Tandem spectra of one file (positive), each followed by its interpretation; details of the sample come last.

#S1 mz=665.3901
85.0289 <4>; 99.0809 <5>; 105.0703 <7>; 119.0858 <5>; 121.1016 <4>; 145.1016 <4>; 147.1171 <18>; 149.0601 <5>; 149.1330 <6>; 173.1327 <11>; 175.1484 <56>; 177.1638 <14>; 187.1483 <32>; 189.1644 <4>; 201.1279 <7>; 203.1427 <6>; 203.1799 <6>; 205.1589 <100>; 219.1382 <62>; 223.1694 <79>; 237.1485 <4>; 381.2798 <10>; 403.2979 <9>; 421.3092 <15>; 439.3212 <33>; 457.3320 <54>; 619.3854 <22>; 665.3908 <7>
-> Ion C36H57O11+, likely [M+H]+ of C36H56O11; structure open. Estimated probability 0.95. RT = 274 s.
Fragment ions: m/z 85.0289 C4H5O2+; m/z 99.0809 C6H11O+; m/z 105.0703 C8H9+; m/z 119.0858 C9H11+; m/z 121.1016 C9H13+; m/z 145.1016 C11H13+; m/z 147.1171 C11H15+; m/z 149.0601 C9H9O2+; m/z 149.1330 C11H17+; m/z 173.1327 C13H17+; m/z 175.1484 C13H19+; m/z 177.1638 C13H21+; m/z 187.1483 C14H19+; m/z 189.1644 C14H21+; m/z 201.1279 C14H17O+; m/z 203.1427 C14H19O+; m/z 203.1799 C15H23+; m/z 205.1589 C14H21O+; m/z 219.1382 C14H19O2+; m/z 223.1694 C14H23O2+; m/z 237.1485 C14H21O3+; m/z 381.2798 C26H37O2+; m/z 421.3092 C29H41O2+; m/z 439.3212 C29H43O3+; m/z 457.3320 C29H45O4+; m/z 619.3854 C35H55O9+ loss of CH2O2; m/z 665.3908 precursor

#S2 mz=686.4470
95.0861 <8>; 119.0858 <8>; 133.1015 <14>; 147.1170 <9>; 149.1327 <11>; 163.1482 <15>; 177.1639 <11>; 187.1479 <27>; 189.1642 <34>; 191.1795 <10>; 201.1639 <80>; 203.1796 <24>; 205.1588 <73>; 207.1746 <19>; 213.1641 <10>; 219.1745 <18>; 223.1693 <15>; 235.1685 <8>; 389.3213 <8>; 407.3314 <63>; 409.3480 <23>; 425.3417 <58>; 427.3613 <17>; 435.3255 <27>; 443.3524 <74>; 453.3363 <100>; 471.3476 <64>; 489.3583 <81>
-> Level 3: related to the [M+NH4]+ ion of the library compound, CC1(C)CCC2(C(=O)OC3OC(CO)C(O)C(O)C3O)CCC3(C)C(=CCC4C5(C)CC(O)C(O)C(C)(C)C5C(O)CC43C)C2C1O, with +H2 (+2.0157 Da). Ion C36H64NO11+, neutral C36H60O11. Treat the relationship as a lead only. RT = 337 s.
Fragment ions: m/z 119.0858 C9H11+; m/z 133.1015 C10H13+; m/z 147.1170 C11H15+; m/z 149.1327 C11H17+; m/z 163.1482 C12H19+; m/z 177.1639 C13H21+; m/z 187.1479 C14H19+; m/z 189.1642 C14H21+; m/z 191.1795 C14H23+; m/z 201.1639 C15H21+; m/z 203.1796 C15H23+; m/z 205.1588 C14H21O+; m/z 207.1746 C14H23O+; m/z 213.1641 C16H21+; m/z 219.1745 C15H23O+; m/z 223.1693 C14H23O2+; m/z 443.3524 C29H47O3+; m/z 489.3583 C30H49O5+

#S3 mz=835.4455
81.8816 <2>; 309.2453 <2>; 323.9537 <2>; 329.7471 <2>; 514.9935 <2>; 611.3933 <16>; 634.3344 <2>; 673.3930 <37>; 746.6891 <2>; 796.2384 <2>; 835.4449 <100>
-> The ion is C42H68NaO15+. Estimated probability 0.90. RT = 306 s.
Fragment ions: m/z 673.3930 C36H58NaO10+; m/z 835.4449 precursor

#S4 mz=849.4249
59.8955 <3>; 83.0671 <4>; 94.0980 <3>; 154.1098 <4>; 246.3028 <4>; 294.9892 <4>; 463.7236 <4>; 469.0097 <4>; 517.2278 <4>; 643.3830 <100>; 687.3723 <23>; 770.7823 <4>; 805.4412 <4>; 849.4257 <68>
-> The ion is C42H66NaO16+. Estimated probability 0.96. RT = 295 s.
Fragment ions: m/z 687.3723 C36H56NaO11+; m/z 849.4257 precursor

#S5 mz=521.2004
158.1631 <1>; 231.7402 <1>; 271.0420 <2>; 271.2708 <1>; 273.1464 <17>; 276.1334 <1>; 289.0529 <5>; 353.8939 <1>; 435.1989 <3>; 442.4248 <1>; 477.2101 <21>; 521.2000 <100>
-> Ion C24H34NaO11+, likely [M+Na]+ of C24H34O11; structure open. Estimated probability 0.98. RT = 376 s.
Fragment ions: m/z 271.0420 C9H12NaO8+; m/z 273.1464 C15H22NaO3+; m/z 289.0529 C9H14NaO9+; m/z 435.1989 C21H32NaO8+ loss of C3H2O3; m/z 477.2101 C23H34NaO9+ loss of CO2; m/z 521.2000 precursor

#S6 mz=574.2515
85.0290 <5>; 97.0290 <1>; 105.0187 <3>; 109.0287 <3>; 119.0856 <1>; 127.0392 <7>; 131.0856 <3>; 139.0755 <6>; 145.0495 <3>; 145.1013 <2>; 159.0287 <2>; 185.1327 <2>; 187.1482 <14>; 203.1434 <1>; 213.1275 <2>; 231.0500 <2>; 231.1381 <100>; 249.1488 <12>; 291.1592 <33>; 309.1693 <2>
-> Ion C26H40NO13+, likely [M+NH4]+ of C26H36O13; structure open. Estimated probability 0.99. RT = 354 s.
Fragment ions: m/z 85.0290 C4H5O2+; m/z 127.0392 C6H7O3+; m/z 139.0755 C8H11O2+; m/z 187.1482 C14H19+; m/z 231.1381 C15H19O2+; m/z 249.1488 C15H21O3+; m/z 291.1592 C17H23O4+

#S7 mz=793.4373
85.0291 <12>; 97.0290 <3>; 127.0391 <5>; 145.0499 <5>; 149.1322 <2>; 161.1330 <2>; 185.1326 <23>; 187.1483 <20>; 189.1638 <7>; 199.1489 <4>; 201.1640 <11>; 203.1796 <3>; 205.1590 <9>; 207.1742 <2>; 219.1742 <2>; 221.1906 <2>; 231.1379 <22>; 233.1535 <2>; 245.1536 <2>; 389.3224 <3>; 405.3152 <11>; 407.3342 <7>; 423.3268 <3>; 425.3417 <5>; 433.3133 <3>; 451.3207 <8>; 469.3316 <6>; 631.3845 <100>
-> The ion is C42H65O14+. Estimated probability 0.97. RT = 320 s.
Fragment ions: m/z 85.0291 C4H5O2+; m/z 127.0391 C6H7O3+; m/z 145.0499 C6H9O4+; m/z 185.1326 C14H17+; m/z 187.1483 C14H19+; m/z 189.1638 C14H21+; m/z 199.1489 C15H19+; m/z 201.1640 C15H21+; m/z 205.1590 C14H21O+; m/z 231.1379 C15H19O2+; m/z 405.3152 C29H41O+; m/z 425.3417 C29H45O2+; m/z 451.3207 C30H43O3+; m/z 469.3316 C30H45O4+; m/z 631.3845 C36H55O9+

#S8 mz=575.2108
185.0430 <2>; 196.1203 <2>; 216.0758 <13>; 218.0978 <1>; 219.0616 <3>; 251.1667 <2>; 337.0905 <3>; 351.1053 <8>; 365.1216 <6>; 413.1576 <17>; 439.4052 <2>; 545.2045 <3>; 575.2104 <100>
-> Ion C27H36NaO12+, likely [M+Na]+ of C27H36O12; structure open. Estimated probability 0.92. RT = 330 s.
Candidates for C27H36O12 [M+Na]+, with the chance of each: 0.17 C=CCc1cc(OC)c(OC(CO)C(O)c2ccc(OC3OC(CO)C(O)C(O)C3O)c(OC)c2)c(OC)c1 (in silico); 0.13 COCC=Cc1ccc(OC(CO)C(O)c2ccc(OC3OC(CO)C(O)C(O)C3O)c(OC)c2)c(OC)c1; 0.70 something else
Fragment ions: m/z 185.0430 C6H10NaO5+; m/z 216.0758 C11H13NaO3+•; m/z 351.1053 C15H20NaO8+; m/z 413.1576 C21H26NaO7+; m/z 575.2104 precursor

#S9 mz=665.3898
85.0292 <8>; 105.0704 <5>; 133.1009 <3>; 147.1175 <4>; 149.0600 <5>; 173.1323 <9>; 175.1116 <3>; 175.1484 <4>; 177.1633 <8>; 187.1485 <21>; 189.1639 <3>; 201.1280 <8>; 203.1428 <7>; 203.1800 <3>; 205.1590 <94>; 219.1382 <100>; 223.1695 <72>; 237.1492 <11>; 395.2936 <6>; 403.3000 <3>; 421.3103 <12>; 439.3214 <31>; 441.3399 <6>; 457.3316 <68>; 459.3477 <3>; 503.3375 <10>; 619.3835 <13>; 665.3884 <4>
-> Ion C36H57O11+, likely [M+H]+ of C36H56O11; structure open. Estimated probability 0.95. RT = 296 s.
Fragment ions: m/z 85.0292 C4H5O2+; m/z 105.0704 C8H9+; m/z 149.0600 C9H9O2+; m/z 173.1323 C13H17+; m/z 175.1484 C13H19+; m/z 177.1633 C13H21+; m/z 187.1485 C14H19+; m/z 201.1280 C14H17O+; m/z 203.1428 C14H19O+; m/z 205.1590 C14H21O+; m/z 219.1382 C14H19O2+; m/z 223.1695 C14H23O2+; m/z 237.1492 C14H21O3+; m/z 395.2936 C27H39O2+; m/z 421.3103 C29H41O2+; m/z 439.3214 C29H43O3+; m/z 457.3316 C29H45O4+; m/z 503.3375 C30H47O6+; m/z 619.3835 C35H55O9+ loss of CH2O2; m/z 665.3884 precursor

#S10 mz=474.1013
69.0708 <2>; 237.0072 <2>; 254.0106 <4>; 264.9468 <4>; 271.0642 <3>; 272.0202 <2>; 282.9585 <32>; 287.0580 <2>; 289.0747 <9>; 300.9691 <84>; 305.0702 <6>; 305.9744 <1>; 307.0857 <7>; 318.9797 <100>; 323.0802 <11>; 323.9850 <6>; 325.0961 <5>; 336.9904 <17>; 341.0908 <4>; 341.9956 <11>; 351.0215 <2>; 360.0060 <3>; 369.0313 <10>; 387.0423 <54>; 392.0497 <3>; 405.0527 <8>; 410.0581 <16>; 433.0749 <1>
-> No confident match or formula. RT = 374 s

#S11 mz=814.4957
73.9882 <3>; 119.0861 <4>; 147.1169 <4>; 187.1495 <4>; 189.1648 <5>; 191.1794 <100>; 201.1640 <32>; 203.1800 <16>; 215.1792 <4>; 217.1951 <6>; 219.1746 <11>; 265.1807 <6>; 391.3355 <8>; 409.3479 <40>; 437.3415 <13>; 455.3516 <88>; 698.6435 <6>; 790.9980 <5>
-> Ion C42H72NO14+, likely [M+NH4]+ of C42H68O14; structure open. Class: Prenol lipids. Estimated probability 0.98. RT = 340 s.
Candidates for C42H68O14 [M+NH4]+, with the chance of each: 0.21 Eclalbasaponin I, CC1(C)CCC2(C(=O)OC3OC(CO)C(O)C(O)C3O)C(O)CC3(C)C(=CCC4C5(C)CCC(OC6OC(CO)C(O)C(O)C6O)C(C)(C)C5CCC43C)C2C1; 0.07 CC1(CO)CCC2(C(=O)OC3OC(CO)C(O)C(O)C3O)CCC3(C)C(=CCC4C5(C)CCC(OC6OC(CO)C(O)C(O)C6O)C(C)(C)C5CCC43C)C2C1; 0.72 something else
Fragment ions: m/z 119.0861 C9H11+; m/z 189.1648 C14H21+; m/z 191.1794 C14H23+; m/z 201.1640 C15H21+; m/z 203.1800 C15H23+; m/z 215.1792 C16H23+; m/z 217.1951 C16H25+; m/z 219.1746 C15H23O+; m/z 265.1807 C16H25O3+; m/z 391.3355 C29H43+; m/z 409.3479 C29H45O+; m/z 437.3415 C30H45O2+; m/z 455.3516 C30H47O3+

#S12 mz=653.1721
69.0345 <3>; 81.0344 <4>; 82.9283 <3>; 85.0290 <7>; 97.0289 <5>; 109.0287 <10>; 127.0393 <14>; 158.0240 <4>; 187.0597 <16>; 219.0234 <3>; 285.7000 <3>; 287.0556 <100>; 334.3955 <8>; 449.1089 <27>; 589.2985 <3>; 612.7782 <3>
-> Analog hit: a known compound | O=c1c(OC2OC(CO)C(O)C(O)C2O)c(-c2ccc(O)cc2)oc2cc(OC3OC(CO)C(O)C(O)C3O)cc(O)c12 | [M+H]+ | delta +42.0106 | +C2H2O. So [M+H]+ of C29H32O17. The formula is firmer than the structure. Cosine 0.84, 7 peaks. RT = 263 s.
Fragment ions: m/z 69.0345 C4H5O+; m/z 81.0344 C5H5O+; m/z 85.0290 C4H5O2+; m/z 97.0289 C5H5O2+; m/z 109.0287 C6H5O2+; m/z 127.0393 C6H7O3+; m/z 187.0597 C8H11O5+; m/z 287.0556 C15H11O6+; m/z 449.1089 C21H21O11+

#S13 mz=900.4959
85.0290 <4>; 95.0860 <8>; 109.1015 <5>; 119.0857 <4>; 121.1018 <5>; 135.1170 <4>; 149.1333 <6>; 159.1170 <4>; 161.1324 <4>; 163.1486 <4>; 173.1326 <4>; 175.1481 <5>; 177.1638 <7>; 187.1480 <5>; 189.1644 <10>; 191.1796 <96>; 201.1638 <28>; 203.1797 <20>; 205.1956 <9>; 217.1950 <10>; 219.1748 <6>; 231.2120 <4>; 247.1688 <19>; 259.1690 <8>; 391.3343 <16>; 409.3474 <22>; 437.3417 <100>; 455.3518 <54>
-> Ion C45H74NO17+, likely [M+NH4]+ of C45H70O17; structure open. Estimated probability 0.96. RT = 343 s.
Fragment ions: m/z 95.0860 C7H11+; m/z 109.1015 C8H13+; m/z 121.1018 C9H13+; m/z 149.1333 C11H17+; m/z 159.1170 C12H15+; m/z 175.1481 C13H19+; m/z 177.1638 C13H21+; m/z 187.1480 C14H19+; m/z 189.1644 C14H21+; m/z 191.1796 C14H23+; m/z 201.1638 C15H21+; m/z 203.1797 C15H23+; m/z 205.1956 C15H25+; m/z 217.1950 C16H25+; m/z 219.1748 C15H23O+; m/z 247.1688 C16H23O2+; m/z 259.1690 C17H23O2+; m/z 391.3343 C29H43+; m/z 409.3474 C29H45O+; m/z 437.3417 C30H45O2+; m/z 455.3518 C30H47O3+

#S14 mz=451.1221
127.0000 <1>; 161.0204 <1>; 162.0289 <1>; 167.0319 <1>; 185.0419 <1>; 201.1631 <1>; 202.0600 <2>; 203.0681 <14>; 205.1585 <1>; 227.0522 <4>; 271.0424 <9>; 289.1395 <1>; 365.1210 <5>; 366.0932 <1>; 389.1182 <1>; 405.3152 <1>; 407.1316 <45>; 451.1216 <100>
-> Ion C19H24NaO11+, likely [M+Na]+ of C19H24O11; structure open. Estimated probability 0.96. RT = 327 s.
Fragment ions: m/z 203.0681 C10H12NaO3+; m/z 227.0522 C8H12NaO6+; m/z 271.0424 C9H12NaO8+; m/z 365.1210 C16H22NaO8+ loss of C3H2O3; m/z 407.1316 C18H24NaO9+ loss of CO2; m/z 451.1216 precursor

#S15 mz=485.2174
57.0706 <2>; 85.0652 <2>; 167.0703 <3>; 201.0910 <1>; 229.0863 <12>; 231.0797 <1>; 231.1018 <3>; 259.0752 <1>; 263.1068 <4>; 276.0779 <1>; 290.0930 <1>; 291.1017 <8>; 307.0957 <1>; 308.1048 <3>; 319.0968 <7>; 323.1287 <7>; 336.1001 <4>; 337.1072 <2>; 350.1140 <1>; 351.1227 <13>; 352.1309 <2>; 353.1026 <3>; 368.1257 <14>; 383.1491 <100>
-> The ion is C27H33O8+. Estimated probability 0.94. RT = 316 s.
Fragment ions: m/z 229.0863 C14H13O3+; m/z 263.1068 C18H15O2+; m/z 291.1017 C19H15O3+; m/z 323.1287 C20H19O4+; m/z 351.1227 C21H19O5+; m/z 368.1257 C21H20O6+•; m/z 383.1491 C22H23O6+

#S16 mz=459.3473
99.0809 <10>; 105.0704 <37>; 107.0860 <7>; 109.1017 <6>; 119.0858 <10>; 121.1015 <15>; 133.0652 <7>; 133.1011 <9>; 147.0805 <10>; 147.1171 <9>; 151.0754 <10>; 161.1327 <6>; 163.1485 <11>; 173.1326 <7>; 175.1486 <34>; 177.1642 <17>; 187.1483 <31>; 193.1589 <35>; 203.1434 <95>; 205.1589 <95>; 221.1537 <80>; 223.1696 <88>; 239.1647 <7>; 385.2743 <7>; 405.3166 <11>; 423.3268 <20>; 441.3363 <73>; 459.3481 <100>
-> The ion is C29H47O4+. Estimated probability 1.00. RT = 328 s.
Fragment ions: m/z 99.0809 C6H11O+; m/z 105.0704 C8H9+; m/z 107.0860 C8H11+; m/z 109.1017 C8H13+; m/z 119.0858 C9H11+; m/z 121.1015 C9H13+; m/z 133.0652 C9H9O+; m/z 133.1011 C10H13+; m/z 147.0805 C10H11O+; m/z 147.1171 C11H15+; m/z 151.0754 C9H11O2+; m/z 161.1327 C12H17+; m/z 163.1485 C12H19+; m/z 173.1326 C13H17+; m/z 175.1486 C13H19+; m/z 177.1642 C13H21+; m/z 187.1483 C14H19+; m/z 193.1589 C13H21O+; m/z 203.1434 C14H19O+; m/z 205.1589 C14H21O+; m/z 221.1537 C14H21O2+; m/z 223.1696 C14H23O2+; m/z 239.1647 C14H23O3+; m/z 385.2743 C25H37O3+ loss of C4H10O; m/z 405.3166 C29H41O+ loss of 3 H2O; m/z 423.3268 C29H43O2+ loss of 2 H2O; m/z 441.3363 C29H45O3+ loss of H2O; m/z 459.3481 precursor

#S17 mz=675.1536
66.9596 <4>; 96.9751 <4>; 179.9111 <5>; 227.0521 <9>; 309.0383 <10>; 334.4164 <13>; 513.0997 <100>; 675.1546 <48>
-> Ion C29H32NaO17+, likely [M+Na]+ of C29H32O17; structure open. Class: Flavonoids. Estimated probability 0.97. RT = 238 s.
Candidates for C29H32O17 [M+Na]+, with the chance of each: 0.46 CC(=O)OCC1OC(Oc2c(-c3ccc(O)cc3)oc3cc(OC4OC(CO)C(O)C(O)C4O)cc(O)c3c2=O)C(O)C(O)C1O; 0.54 something else
Fragment ions: m/z 227.0521 C8H12NaO6+; m/z 513.0997 C23H22NaO12+; m/z 675.1546 precursor

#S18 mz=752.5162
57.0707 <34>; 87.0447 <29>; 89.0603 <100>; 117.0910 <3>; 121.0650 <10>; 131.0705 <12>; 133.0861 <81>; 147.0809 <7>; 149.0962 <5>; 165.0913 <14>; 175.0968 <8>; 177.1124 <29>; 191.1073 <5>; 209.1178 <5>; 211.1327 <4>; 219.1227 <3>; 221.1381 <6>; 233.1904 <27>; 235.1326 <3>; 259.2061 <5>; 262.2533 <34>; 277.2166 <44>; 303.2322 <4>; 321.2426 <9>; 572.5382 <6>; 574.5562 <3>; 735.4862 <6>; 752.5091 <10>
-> The ion is C38H74NO13+. Estimated probability 0.99. RT = 487 s.
Fragment ions: m/z 57.0707 C4H9+; m/z 87.0447 C4H7O2+; m/z 89.0603 C4H9O2+; m/z 121.0650 C8H9O+; m/z 131.0705 C6H11O3+; m/z 133.0861 C6H13O3+; m/z 147.0809 C10H11O+; m/z 149.0962 C10H13O+; m/z 165.0913 C10H13O2+; m/z 175.0968 C8H15O4+; m/z 177.1124 C8H17O4+; m/z 191.1073 C12H15O2+; m/z 209.1178 C12H17O3+; m/z 211.1327 C12H19O3+; m/z 221.1381 C10H21O5+; m/z 233.1904 C16H25O+; m/z 259.2061 C18H27O+; m/z 262.2533 C18H32N+; m/z 277.2166 C18H29O2+; m/z 303.2322 C20H31O2+; m/z 321.2426 C20H33O3+; m/z 735.4862 C38H71O13+ loss of NH3; m/z 752.5091 precursor

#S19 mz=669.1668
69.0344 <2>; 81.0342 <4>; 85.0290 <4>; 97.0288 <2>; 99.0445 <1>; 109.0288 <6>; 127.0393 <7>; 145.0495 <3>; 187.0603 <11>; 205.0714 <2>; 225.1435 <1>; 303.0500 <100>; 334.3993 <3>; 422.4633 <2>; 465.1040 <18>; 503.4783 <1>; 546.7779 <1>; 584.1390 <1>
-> Level 3: related to the [M+H]+ ion of Linocinamarin, O=c1c(OC2OC(CO)C(O)C(O)C2O)c(-c2ccc(O)cc2)oc2c(OC3OC(CO)C(O)C(O)C3O)c(O)cc(O)c12, with +C2H2O (+42.0106 Da). That gives C29H32O18 ([M+H]+). The formula is firmer than the structure. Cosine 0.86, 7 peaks. RT = 259 s.
Fragment ions: m/z 69.0344 C4H5O+; m/z 81.0342 C5H5O+; m/z 85.0290 C4H5O2+; m/z 97.0288 C5H5O2+; m/z 99.0445 C5H7O2+; m/z 109.0288 C6H5O2+; m/z 127.0393 C6H7O3+; m/z 145.0495 C6H9O4+; m/z 187.0603 C8H11O5+; m/z 303.0500 C15H11O7+; m/z 465.1040 C21H21O12+

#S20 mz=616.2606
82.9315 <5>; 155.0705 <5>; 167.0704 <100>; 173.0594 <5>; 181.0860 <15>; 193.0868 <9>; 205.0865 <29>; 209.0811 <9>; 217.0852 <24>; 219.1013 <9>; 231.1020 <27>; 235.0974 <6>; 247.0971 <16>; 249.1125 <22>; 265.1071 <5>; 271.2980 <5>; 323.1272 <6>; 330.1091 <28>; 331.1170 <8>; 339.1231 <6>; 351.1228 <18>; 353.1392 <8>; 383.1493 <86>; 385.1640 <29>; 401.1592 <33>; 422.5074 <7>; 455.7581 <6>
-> Ion C28H42NO14+, likely [M+NH4]+ of C28H38O14; structure open. Estimated probability 0.98. RT = 240 s.
Fragment ions: m/z 155.0705 C8H11O3+; m/z 167.0704 C9H11O3+; m/z 173.0594 C11H9O2+; m/z 181.0860 C10H13O3+; m/z 193.0868 C11H13O3+; m/z 205.0865 C12H13O3+; m/z 209.0811 C11H13O4+; m/z 217.0852 C13H13O3+; m/z 219.1013 C13H15O3+; m/z 231.1020 C14H15O3+; m/z 235.0974 C13H15O4+; m/z 247.0971 C14H15O4+; m/z 249.1125 C14H17O4+; m/z 265.1071 C14H17O5+; m/z 323.1272 C20H19O4+; m/z 330.1091 C18H18O6+•; m/z 331.1170 C18H19O6+

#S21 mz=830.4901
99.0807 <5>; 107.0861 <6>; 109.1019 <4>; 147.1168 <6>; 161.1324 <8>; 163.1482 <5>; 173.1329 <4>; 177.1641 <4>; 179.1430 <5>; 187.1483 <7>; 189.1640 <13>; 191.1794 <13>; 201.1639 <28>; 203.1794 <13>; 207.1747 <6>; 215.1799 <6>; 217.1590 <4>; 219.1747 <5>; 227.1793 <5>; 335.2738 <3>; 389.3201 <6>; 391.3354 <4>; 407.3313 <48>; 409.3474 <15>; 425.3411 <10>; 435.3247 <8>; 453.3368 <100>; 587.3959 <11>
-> Ion C42H72NO15+, likely [M+NH4]+ of C42H68O15; structure open. Estimated probability 0.99. RT = 315 s.
Fragment ions: m/z 99.0807 C6H11O+; m/z 107.0861 C8H11+; m/z 147.1168 C11H15+; m/z 161.1324 C12H17+; m/z 163.1482 C12H19+; m/z 173.1329 C13H17+; m/z 177.1641 C13H21+; m/z 179.1430 C12H19O+; m/z 187.1483 C14H19+; m/z 189.1640 C14H21+; m/z 191.1794 C14H23+; m/z 201.1639 C15H21+; m/z 203.1794 C15H23+; m/z 207.1747 C14H23O+; m/z 215.1799 C16H23+; m/z 219.1747 C15H23O+; m/z 227.1793 C17H23+; m/z 389.3201 C29H41+; m/z 391.3354 C29H43+; m/z 407.3313 C29H43O+; m/z 409.3474 C29H45O+; m/z 425.3411 C29H45O2+; m/z 435.3247 C30H43O2+; m/z 453.3368 C30H45O3+; m/z 587.3959 C35H55O7+

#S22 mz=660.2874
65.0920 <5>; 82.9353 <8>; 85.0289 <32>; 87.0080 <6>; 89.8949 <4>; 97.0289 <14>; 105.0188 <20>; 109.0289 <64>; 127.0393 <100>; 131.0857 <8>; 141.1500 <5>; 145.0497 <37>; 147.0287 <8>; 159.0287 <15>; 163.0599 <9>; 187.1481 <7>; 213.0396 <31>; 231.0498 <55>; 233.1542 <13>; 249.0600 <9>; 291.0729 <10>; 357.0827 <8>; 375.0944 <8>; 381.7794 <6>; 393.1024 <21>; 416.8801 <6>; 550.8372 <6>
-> Ion C30H46NO15+, likely [M+NH4]+ of C30H42O15; structure open. Estimated probability 0.97. RT = 390 s.
Fragment ions: m/z 85.0289 C4H5O2+; m/z 87.0080 C3H3O3+; m/z 97.0289 C5H5O2+; m/z 105.0188 C3H5O4+; m/z 109.0289 C6H5O2+; m/z 127.0393 C6H7O3+; m/z 131.0857 C10H11+; m/z 145.0497 C6H9O4+; m/z 147.0287 C5H7O5+; m/z 159.0287 C6H7O5+; m/z 163.0599 C6H11O5+; m/z 187.1481 C14H19+; m/z 213.0396 C9H9O6+; m/z 231.0498 C9H11O7+; m/z 233.1542 C15H21O2+; m/z 249.0600 C9H13O8+; m/z 291.0729 C11H15O9+; m/z 357.0827 C15H17O10+; m/z 375.0944 C15H19O11+; m/z 393.1024 C15H21O12+

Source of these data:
Species: Petasites hybridus
MS platform: Orbitrap Fusion
Study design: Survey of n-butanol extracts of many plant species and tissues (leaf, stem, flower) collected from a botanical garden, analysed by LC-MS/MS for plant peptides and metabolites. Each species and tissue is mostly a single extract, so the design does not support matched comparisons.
Material: stem
Setting: botanical garden, adult live plants
Title: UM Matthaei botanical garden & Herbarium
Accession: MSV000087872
